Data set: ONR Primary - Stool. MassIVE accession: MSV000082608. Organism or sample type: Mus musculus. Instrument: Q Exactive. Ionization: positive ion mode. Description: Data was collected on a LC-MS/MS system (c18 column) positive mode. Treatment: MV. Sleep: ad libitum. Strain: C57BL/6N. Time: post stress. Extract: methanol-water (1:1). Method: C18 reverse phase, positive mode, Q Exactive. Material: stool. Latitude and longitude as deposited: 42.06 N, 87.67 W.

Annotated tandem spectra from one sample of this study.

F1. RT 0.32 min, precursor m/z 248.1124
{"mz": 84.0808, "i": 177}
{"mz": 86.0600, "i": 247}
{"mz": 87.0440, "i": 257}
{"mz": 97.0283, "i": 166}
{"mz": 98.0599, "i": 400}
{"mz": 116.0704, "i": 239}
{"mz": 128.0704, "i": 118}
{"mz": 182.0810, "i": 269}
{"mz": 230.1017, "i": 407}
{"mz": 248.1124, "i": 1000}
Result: Ion formula C10H18NO6+; adduct and structure open. Class: Carboxylic acids and derivatives.
Peak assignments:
  248.1124 = C10H18NO6+ precursor
  230.1017 = C10H16NO5+
  182.0810 = C9H12NO3+
  128.0704 = C6H10NO2+
  116.0704 = C5H10NO2+
  98.0599 = C5H8NO+
  97.0283 = C5H5O2+
  87.0440 = C4H7O2+
  86.0600 = C4H8NO+
  84.0808 = C5H10N+

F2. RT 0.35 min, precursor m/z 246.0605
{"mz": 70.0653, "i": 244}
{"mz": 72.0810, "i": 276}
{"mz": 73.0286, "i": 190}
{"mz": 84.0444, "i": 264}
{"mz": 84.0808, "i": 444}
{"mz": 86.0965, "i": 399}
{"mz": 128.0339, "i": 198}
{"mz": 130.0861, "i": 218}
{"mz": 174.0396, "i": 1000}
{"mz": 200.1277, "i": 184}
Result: Ion formula probably C9H12NO7+.
Peak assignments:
  174.0396 = C6H8NO5+
  130.0861 = C6H12NO2+
  128.0339 = C5H6NO3+
  84.0808 = C5H10N+
  84.0444 = C4H6NO+
  73.0286 = C3H5O2+
  70.0653 = C4H8N+

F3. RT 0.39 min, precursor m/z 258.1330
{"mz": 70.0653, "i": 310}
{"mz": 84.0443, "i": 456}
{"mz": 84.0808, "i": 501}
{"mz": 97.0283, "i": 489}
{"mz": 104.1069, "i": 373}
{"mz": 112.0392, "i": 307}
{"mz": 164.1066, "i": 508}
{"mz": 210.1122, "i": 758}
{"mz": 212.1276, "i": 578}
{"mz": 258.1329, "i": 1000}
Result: Ion formula C12H20NO5+; adduct and structure open. Class: Carboxylic acids and derivatives.
Peak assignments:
  258.1329 = C12H20NO5+ precursor
  212.1276 = C11H18NO3+
  210.1122 = C11H16NO3+
  164.1066 = C10H14NO+
  112.0392 = C5H6NO2+
  104.1069 = C5H14NO+
  97.0283 = C5H5O2+
  84.0808 = C5H10N+
  84.0443 = C4H6NO+
  70.0653 = C4H8N+
